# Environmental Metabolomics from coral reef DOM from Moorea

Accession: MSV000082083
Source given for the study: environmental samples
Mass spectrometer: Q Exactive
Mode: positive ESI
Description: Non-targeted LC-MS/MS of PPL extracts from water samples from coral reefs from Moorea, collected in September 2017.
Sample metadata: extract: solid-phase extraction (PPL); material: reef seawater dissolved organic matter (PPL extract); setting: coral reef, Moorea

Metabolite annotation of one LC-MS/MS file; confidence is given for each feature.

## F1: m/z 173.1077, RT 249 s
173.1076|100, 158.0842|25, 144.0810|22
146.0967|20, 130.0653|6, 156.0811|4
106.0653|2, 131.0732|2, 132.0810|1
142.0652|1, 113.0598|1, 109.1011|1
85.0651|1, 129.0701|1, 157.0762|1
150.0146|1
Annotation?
Composition C11H13N2+; not identified further.
Peak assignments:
106.0653: C7H8N+ loss of C4H5N
130.0653: C9H8N+ loss of C2H5N
132.0810: C9H10N+ loss of C2H3N
144.0810: C10H10N+ loss of CH3N
146.0967: C10H12N+ loss of HCN
156.0811: C11H10N+ loss of NH3
158.0842: C10H10N2+•
173.1076: precursor

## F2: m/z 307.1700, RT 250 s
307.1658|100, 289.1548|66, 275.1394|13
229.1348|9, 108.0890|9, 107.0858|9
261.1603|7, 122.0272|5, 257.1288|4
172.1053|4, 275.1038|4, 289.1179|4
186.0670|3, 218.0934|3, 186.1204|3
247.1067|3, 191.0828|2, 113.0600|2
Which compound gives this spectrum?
Unassigned.

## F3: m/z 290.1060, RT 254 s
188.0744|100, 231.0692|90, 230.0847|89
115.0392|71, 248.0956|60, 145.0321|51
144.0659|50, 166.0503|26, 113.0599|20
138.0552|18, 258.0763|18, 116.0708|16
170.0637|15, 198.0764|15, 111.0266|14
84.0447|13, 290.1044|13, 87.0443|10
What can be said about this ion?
Ion C12H20NO5S+, likely [M+H]+ of C12H19NO5S; structure open.
Peak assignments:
84.0447: C4H6NO+
87.0443: C4H7O2+
111.0266: C6H7S+
113.0599: C6H9O2+
115.0392: C5H7O3+
116.0708: C5H10NO2+
138.0552: C7H8NO2+
144.0659: C6H10NO3+
145.0321: C6H9O2S+
166.0503: C8H8NO3+
170.0637: C8H12NOS+
188.0744: C8H14NO2S+
198.0764: C9H12NO4+ loss of C3H8OS
230.0847: C10H16NO3S+ loss of C2H4O2
231.0692: C10H15O4S+ loss of C2H5NO
248.0956: C10H18NO4S+ loss of C2H2O
290.1044: precursor

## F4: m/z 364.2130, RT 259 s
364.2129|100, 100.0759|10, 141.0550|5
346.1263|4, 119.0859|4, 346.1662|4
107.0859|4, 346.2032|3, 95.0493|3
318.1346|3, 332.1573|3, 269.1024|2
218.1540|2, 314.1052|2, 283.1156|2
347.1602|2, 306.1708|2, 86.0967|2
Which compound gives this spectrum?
Composition C20H30NO5+; not identified further.
Peak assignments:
86.0967: C5H12N+
95.0493: C6H7O+
100.0759: C5H10NO+
107.0859: C8H11+
119.0859: C9H11+
141.0550: C7H9O3+
218.1540: C14H20NO+
306.1708: C17H24NO4+ loss of C3H6O
364.2129: precursor

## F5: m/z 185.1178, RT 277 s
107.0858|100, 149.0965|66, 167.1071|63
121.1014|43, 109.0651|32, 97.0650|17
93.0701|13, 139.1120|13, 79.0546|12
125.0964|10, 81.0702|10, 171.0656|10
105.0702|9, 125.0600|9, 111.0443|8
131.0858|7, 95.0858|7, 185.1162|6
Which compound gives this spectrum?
Level 3: related to the [M+H]+ ion of Loliolide, CC1(C)CC(O)CC2(C)OC(=O)C=C12, with -C (-12.0000 Da). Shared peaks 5, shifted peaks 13. That gives C10H16O3 ([M+H]+). The link is tentative.
Peak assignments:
79.0546: C6H7+
81.0702: C6H9+
93.0701: C7H9+ loss of C3H8O3
95.0858: C7H11+ loss of C3H6O3
97.0650: C6H9O+ loss of C4H8O2
105.0702: C8H9+ loss of C2H8O3
107.0858: C8H11+ loss of C2H6O3
109.0651: C7H9O+ loss of C3H8O2
111.0443: C6H7O2+ loss of C4H10O
121.1014: C9H13+ loss of CH2O2 + H2O
125.0600: C7H9O2+ loss of C3H8O
125.0964: C8H13O+ loss of C2H4O2
131.0858: C10H11+ loss of 3 H2O
139.1120: C9H15O+ loss of CH2O2
149.0965: C10H13O+ loss of 2 H2O
167.1071: C10H15O2+ loss of H2O
185.1162: precursor

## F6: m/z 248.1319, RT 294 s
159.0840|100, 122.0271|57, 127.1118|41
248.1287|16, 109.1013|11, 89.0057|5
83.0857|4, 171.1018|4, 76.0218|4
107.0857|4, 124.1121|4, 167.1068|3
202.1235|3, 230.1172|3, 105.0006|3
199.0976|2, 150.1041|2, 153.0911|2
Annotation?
Ion C11H22NO3S+, likely [M+H]+ of C11H21NO3S; structure open.
Possible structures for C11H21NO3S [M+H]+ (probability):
CCCCCC(=O)CCSCC(N)C(=O)O (in silico) 10%
none of these 90%
Peak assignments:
83.0857: C6H11+
89.0057: C3H5OS+
109.1013: C8H13+
122.0271: C3H8NO2S+
127.1118: C8H15O+
159.0840: C8H15OS+ loss of C3H7NO2
171.1018: C9H15O3+ loss of C2H7NS

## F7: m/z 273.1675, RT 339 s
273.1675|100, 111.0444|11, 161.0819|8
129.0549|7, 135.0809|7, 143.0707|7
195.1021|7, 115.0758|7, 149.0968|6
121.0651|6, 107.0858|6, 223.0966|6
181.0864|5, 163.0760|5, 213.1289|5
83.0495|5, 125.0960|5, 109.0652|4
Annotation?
Ion C12H26NaO5+, likely [M+Na]+ of C12H26O5; structure open. Likely class: Organooxygen compounds. This ion alone may not settle the call.
Peak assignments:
83.0495: C5H7O+
107.0858: C8H11+
109.0652: C7H9O+
111.0444: C6H7O2+
115.0758: C6H11O2+
121.0651: C8H9O+
125.0960: C8H13O+
129.0549: C6H9O3+
135.0809: C9H11O+
143.0707: C7H11O3+
149.0968: C10H13O+
161.0819: C7H13O4+
273.1675: precursor

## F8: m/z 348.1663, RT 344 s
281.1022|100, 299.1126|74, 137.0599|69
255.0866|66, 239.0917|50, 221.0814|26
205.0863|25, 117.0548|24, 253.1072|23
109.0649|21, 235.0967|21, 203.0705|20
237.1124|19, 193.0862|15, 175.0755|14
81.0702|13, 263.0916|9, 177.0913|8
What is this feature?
Ion C15H26NO8+, likely [M+NH4]+ of C15H22O8; structure open.
Peak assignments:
81.0702: C6H9+
109.0649: C7H9O+
117.0548: C5H9O3+
137.0599: C8H9O2+
175.0755: C11H11O2+
177.0913: C11H13O2+
203.0705: C12H11O3+
205.0863: C12H13O3+
221.0814: C12H13O4+
235.0967: C13H15O4+
237.1124: C13H17O4+
239.0917: C12H15O5+
253.1072: C13H17O5+ loss of C2H9NO3
255.0866: C12H15O6+ loss of C3H11NO2
263.0916: C14H15O5+ loss of CH11NO3
281.1022: C14H17O6+ loss of CH9NO2
299.1126: C14H19O7+ loss of CH7NO

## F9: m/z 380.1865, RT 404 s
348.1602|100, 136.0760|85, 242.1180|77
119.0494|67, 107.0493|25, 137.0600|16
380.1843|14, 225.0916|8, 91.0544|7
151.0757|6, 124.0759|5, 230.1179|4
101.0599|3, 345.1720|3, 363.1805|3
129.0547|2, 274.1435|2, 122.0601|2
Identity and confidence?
Ion C23H26NO4+, likely [M+H]+ of C23H25NO4; structure open.
Peak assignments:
91.0544: C7H7+
107.0493: C7H7O+
119.0494: C8H7O+
124.0759: C7H10NO+
136.0760: C8H10NO+
137.0600: C8H9O2+
151.0757: C9H11O2+
225.0916: C15H13O2+
230.1179: C14H16NO2+
242.1180: C15H16NO2+
348.1602: C22H22NO3+ loss of CH4O
380.1843: precursor

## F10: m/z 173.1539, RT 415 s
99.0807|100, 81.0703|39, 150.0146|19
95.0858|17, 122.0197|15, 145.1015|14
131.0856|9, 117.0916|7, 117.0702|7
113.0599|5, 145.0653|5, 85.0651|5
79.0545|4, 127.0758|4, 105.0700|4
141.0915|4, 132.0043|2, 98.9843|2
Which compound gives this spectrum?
Ion C10H21O2+, likely [M+H]+ of C10H20O2; structure open.
Peak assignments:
79.0545: C6H7+ loss of C4H14O2
81.0703: C6H9+ loss of C4H12O2
85.0651: C5H9O+ loss of C5H12O
95.0858: C7H11+ loss of C3H10O2
99.0807: C6H11O+ loss of C4H10O
117.0916: C6H13O2+ loss of C4H8

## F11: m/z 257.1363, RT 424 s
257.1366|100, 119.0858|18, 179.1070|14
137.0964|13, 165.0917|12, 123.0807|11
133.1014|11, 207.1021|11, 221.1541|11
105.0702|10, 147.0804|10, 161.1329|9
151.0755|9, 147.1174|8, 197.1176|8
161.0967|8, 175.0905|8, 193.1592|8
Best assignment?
Composition C11H22NaO5+; not identified further. This ion alone may not settle the call.
Peak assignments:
105.0702: C8H9+
119.0858: C9H11+
123.0807: C8H11O+
133.1014: C10H13+
137.0964: C9H13O+
147.0804: C10H11O+
151.0755: C9H11O2+
161.0967: C11H13O+ loss of H9NaO4
165.0917: C10H13O2+ loss of CH9NaO3
179.1070: C11H15O2+ loss of H7NaO3
197.1176: C11H17O3+ loss of H5NaO2
257.1366: precursor

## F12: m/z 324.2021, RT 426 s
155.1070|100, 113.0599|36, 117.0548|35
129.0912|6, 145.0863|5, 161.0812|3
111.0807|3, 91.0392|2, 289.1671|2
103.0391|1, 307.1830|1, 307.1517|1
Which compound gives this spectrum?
Tentative composition C14H30NO7+.
Peak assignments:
113.0599: C6H9O2+
117.0548: C5H9O3+
129.0912: C7H13O2+
145.0863: C7H13O3+
155.1070: C9H15O2+

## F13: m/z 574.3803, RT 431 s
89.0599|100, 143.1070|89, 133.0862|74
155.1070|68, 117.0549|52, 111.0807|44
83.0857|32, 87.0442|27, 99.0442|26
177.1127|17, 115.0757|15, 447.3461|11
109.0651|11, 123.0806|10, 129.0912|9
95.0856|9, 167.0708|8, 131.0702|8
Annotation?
Ion C26H56NO12+, likely [M+NH4]+ of C26H52O12; structure open.
Peak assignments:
83.0857: C6H11+
87.0442: C4H7O2+
89.0599: C4H9O2+
95.0856: C7H11+
99.0442: C5H7O2+
109.0651: C7H9O+
111.0807: C7H11O+
115.0757: C6H11O2+
117.0549: C5H9O3+
123.0806: C8H11O+
129.0912: C7H13O2+
131.0702: C6H11O3+
133.0862: C6H13O3+
143.1070: C8H15O2+
155.1070: C9H15O2+
167.0708: C9H11O3+
177.1127: C8H17O4+

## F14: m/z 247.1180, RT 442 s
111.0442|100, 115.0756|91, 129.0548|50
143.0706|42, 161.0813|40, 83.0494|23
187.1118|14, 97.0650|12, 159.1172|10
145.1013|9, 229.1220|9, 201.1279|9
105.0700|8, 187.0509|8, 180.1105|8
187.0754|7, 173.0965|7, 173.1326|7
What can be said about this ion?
Ion C11H19O6+, likely [M+H]+ of C11H18O6; structure open.
Peak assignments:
83.0494: C5H7O+
97.0650: C6H9O+
105.0700: C8H9+
111.0442: C6H7O2+
115.0756: C6H11O2+
129.0548: C6H9O3+
143.0706: C7H11O3+
161.0813: C7H13O4+ loss of C4H6O2

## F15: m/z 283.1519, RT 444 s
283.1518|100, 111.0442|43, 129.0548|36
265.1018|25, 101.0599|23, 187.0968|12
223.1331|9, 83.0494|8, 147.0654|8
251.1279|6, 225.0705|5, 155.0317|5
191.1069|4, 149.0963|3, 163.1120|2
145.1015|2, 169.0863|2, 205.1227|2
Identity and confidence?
Ion C13H24NaO5+, likely [M+Na]+ of C13H24O5; structure open. This ion alone may not settle the call.
Peak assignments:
83.0494: C5H7O+
101.0599: C5H9O2+
111.0442: C6H7O2+
129.0548: C6H9O3+
145.1015: C11H13+
147.0654: C6H11O4+
149.0963: C10H13O+
155.0317: C5H8NaO4+
163.1120: C11H15O+
169.0863: C9H13O3+
187.0968: C9H15O4+ loss of C4H9NaO
191.1069: C12H15O2+ loss of CH9NaO3
205.1227: C13H17O2+ loss of H7NaO3
223.1331: C13H19O3+ loss of H5NaO2
283.1518: precursor

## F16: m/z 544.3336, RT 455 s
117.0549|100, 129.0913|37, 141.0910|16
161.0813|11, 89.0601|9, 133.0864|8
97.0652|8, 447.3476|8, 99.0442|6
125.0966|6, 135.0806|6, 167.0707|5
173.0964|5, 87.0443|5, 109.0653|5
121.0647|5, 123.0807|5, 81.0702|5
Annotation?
Ion C24H50NO12+, likely [M+NH4]+ of C24H46O12; structure open.
Peak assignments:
81.0702: C6H9+
87.0443: C4H7O2+
89.0601: C4H9O2+
97.0652: C6H9O+
99.0442: C5H7O2+
109.0653: C7H9O+
117.0549: C5H9O3+
121.0647: C8H9O+
123.0807: C8H11O+
125.0966: C8H13O+
129.0913: C7H13O2+
133.0864: C6H13O3+
135.0806: C9H11O+
141.0910: C8H13O2+
161.0813: C7H13O4+
167.0707: C9H11O3+
173.0964: C12H13O+

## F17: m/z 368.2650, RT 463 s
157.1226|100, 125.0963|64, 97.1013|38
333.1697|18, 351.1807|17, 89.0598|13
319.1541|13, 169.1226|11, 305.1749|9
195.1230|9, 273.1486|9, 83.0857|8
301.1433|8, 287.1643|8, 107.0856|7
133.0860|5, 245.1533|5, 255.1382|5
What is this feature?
Ion C17H38NO7+, likely [M+NH4]+ of C17H34O7; structure open.
Peak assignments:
83.0857: C6H11+
89.0598: C4H9O2+
97.1013: C7H13+
107.0856: C8H11+
125.0963: C8H13O+
133.0860: C6H13O3+
157.1226: C9H17O2+
169.1226: C10H17O2+
195.1230: C8H19O5+

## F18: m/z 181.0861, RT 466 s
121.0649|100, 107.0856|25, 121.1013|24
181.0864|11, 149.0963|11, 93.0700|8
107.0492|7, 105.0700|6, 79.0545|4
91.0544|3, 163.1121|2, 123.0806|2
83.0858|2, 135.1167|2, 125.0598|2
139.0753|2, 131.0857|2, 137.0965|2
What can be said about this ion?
Composition C10H13O3+; not identified further.
Peak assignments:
79.0545: C6H7+
93.0700: C7H9+ loss of C3H4O3
105.0700: C8H9+ loss of C2H4O3
107.0492: C7H7O+ loss of C3H6O2
107.0856: C8H11+ loss of C2H2O3
121.0649: C8H9O+ loss of C2H4O2
181.0864: precursor

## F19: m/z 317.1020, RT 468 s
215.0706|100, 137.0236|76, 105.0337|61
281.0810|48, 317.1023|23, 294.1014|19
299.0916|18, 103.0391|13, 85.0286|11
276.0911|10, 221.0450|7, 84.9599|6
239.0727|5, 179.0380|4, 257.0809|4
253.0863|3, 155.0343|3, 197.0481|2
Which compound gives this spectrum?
Ion C17H17O6+, likely [M+H]+ of C17H16O6; structure open. Likely class: Benzene and substituted derivatives.
Peak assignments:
85.0286: C4H5O2+
103.0391: C4H7O3+
105.0337: C7H5O+
137.0236: C7H5O3+
215.0706: C13H11O3+
221.0450: C11H9O5+ loss of C6H8O
281.0810: C17H13O4+ loss of 2 H2O
299.0916: C17H15O5+ loss of H2O
317.1023: precursor

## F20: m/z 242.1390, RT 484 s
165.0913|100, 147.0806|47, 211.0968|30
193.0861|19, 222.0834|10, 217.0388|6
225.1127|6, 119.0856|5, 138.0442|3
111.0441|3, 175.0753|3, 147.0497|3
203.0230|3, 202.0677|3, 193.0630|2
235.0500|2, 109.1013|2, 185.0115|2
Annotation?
Ion C12H20NO4+, likely [M+NH4]+ of C12H16O4; structure open.
Peak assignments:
119.0856: C9H11+
147.0806: C10H11O+ loss of C2H9NO3
165.0913: C10H13O2+ loss of C2H7NO2
193.0861: C11H13O3+ loss of CH7NO
211.0968: C11H15O4+ loss of CH5N
225.1127: C12H17O4+ loss of NH3

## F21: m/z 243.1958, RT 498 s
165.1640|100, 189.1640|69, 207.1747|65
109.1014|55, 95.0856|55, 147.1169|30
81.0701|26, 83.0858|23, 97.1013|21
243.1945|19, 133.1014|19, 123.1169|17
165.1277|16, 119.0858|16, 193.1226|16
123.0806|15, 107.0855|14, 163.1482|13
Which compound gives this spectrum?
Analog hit: 3-hydroxylauric acid | CCCCCCCCCC(O)CC(=O)O | [M+H]+ | delta +26.0157 | +C2H2. (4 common, 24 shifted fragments) So [M+H]+ of C14H26O3. Likely change: C2H2 more (two carbons and a double bond). Treat the relationship as a lead only.
Peak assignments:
81.0701: C6H9+
83.0858: C6H11+
95.0856: C7H11+
97.1013: C7H13+
107.0855: C8H11+
109.1014: C8H13+
119.0858: C9H11+
123.0806: C8H11O+
123.1169: C9H15+
133.1014: C10H13+
147.1169: C11H15+ loss of C3H12O3
163.1482: C12H19+ loss of C2H8O3
165.1277: C11H17O+ loss of C3H10O2
165.1640: C12H21+ loss of C2H6O3
189.1640: C14H21+ loss of 3 H2O
207.1747: C14H23O+ loss of 2 H2O
243.1945: precursor

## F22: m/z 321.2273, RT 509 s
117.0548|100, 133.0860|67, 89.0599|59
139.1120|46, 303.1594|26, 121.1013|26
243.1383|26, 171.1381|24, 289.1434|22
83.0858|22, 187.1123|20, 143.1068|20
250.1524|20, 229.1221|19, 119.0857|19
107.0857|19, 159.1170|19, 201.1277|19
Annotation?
Ion C16H33O6+, likely [M+H]+ of C16H32O6; structure open.
Peak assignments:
83.0858: C6H11+
89.0599: C4H9O2+
107.0857: C8H11+
117.0548: C5H9O3+
119.0857: C9H11+
121.1013: C9H13+
133.0860: C6H13O3+
139.1120: C9H15O+
143.1068: C8H15O2+
159.1170: C12H15+
171.1381: C10H19O2+

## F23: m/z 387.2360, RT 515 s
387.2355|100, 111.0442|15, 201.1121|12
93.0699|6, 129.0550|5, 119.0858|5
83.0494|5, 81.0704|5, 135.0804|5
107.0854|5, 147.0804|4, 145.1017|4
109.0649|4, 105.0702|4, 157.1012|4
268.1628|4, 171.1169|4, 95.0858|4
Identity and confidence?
Ion C18H36NaO7+, likely [M+Na]+ of C18H36O7; structure open. Likely class: Fatty Acyls. This ion alone may not settle the call.
Peak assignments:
81.0704: C6H9+
83.0494: C5H7O+
93.0699: C7H9+
95.0858: C7H11+
105.0702: C8H9+
107.0854: C8H11+
109.0649: C7H9O+
111.0442: C6H7O2+
119.0858: C9H11+
129.0550: C6H9O3+
135.0804: C9H11O+
145.1017: C11H13+
147.0804: C10H11O+
157.1012: C12H13+
171.1169: C13H15+
201.1121: C10H17O4+
387.2355: precursor

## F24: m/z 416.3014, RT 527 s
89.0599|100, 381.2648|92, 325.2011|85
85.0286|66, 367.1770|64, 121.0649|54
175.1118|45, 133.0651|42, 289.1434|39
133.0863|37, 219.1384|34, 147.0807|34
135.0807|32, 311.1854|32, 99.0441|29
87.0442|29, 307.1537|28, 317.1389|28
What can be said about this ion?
Ion C22H42NO6+, likely [M+NH4]+ of C22H38O6; structure open.
Peak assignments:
85.0286: C4H5O2+
87.0442: C4H7O2+
99.0441: C5H7O2+
121.0649: C8H9O+
133.0651: C9H9O+
135.0807: C9H11O+
147.0807: C10H11O+
175.1118: C12H15O+
219.1384: C14H19O2+
381.2648: C22H37O5+ loss of H2O + NH3

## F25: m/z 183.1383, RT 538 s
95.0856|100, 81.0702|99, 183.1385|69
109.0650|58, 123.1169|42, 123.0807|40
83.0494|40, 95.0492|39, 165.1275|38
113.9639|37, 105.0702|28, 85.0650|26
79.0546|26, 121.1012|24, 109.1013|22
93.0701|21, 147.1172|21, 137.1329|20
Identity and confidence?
Composition C11H19O2+; not identified further.
Peak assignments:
79.0546: C6H7+
81.0702: C6H9+
83.0494: C5H7O+
85.0650: C5H9O+ loss of C6H10O
93.0701: C7H9+ loss of C4H10O2
95.0492: C6H7O+ loss of C5H12O
95.0856: C7H11+ loss of C4H8O2
105.0702: C8H9+ loss of C3H10O2
109.0650: C7H9O+ loss of C4H10O
109.1013: C8H13+ loss of C3H6O2
121.1012: C9H13+ loss of C2H6O2
123.0807: C8H11O+ loss of C3H8O
123.1169: C9H15+ loss of C2H4O2
137.1329: C10H17+ loss of CH2O2
147.1172: C11H15+ loss of 2 H2O
165.1275: C11H17O+ loss of H2O
183.1385: precursor

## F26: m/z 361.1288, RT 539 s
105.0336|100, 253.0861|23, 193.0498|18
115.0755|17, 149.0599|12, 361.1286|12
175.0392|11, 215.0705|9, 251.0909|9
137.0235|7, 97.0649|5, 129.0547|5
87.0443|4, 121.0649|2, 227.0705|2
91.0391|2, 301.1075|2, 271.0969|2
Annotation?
Ion C19H21O7+, likely [M+H]+ of C19H20O7; structure open.
Peak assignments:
97.0649: C6H9O+
105.0336: C7H5O+
115.0755: C6H11O2+
129.0547: C6H9O3+
137.0235: C7H5O3+
149.0599: C9H9O2+
175.0392: C10H7O3+
193.0498: C10H9O4+
215.0705: C13H11O3+
251.0909: C13H15O5+
253.0861: C16H13O3+
361.1286: precursor

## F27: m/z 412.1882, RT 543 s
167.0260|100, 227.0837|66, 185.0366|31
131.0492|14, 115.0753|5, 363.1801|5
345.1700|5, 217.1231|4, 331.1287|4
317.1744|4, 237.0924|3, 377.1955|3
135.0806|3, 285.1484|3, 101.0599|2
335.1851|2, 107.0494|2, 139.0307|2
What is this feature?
Ion C21H31ClNO5+, likely [M+NH4]+ of C21H27ClO5; structure open.
Possible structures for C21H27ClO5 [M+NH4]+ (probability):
CC(C)(c1ccc(OCC(O)CO)cc1)c1ccc(OCC(O)CCl)cc1 21%
none of these 79%
Peak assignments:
115.0753: C6H11O2+
131.0492: C9H7O+
167.0260: C9H8ClO+
185.0366: C9H10ClO2+
217.1231: C14H17O2+
227.0837: C12H16ClO2+

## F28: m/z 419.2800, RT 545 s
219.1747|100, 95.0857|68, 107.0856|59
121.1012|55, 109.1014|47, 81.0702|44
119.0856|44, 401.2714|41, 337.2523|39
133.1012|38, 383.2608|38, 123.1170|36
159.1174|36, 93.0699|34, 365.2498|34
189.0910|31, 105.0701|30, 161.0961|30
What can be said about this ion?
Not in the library, but it fragments like terpestacin (CC1=CCC2(C)C(=O)C(=O)C(=C(C)CO)C2CCC(C)C(O)CCC(C)=CCC1) offset by +15.9949 = +O. (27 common, 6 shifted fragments) Ion C25H39O5+, neutral C25H38O5. The scaffold is a hypothesis.
Peak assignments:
81.0702: C6H9+
93.0699: C7H9+
95.0857: C7H11+
105.0701: C8H9+
107.0856: C8H11+
109.1014: C8H13+
119.0856: C9H11+
121.1012: C9H13+
123.1170: C9H15+
133.1012: C10H13+
159.1174: C12H15+
161.0961: C11H13O+
189.0910: C12H13O2+

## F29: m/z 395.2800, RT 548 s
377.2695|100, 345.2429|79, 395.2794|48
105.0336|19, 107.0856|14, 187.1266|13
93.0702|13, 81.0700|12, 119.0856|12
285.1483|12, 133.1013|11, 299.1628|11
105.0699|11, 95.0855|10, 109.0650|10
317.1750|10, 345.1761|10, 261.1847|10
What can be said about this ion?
Composition C23H39O5+; not identified further.
Peak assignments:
81.0700: C6H9+
93.0702: C7H9+
95.0855: C7H11+
105.0336: C7H5O+
105.0699: C8H9+
107.0856: C8H11+
109.0650: C7H9O+
119.0856: C9H11+
133.1013: C10H13+
261.1847: C17H25O2+
345.2429: C22H33O3+ loss of CH6O2
377.2695: C23H37O4+ loss of H2O
395.2794: precursor
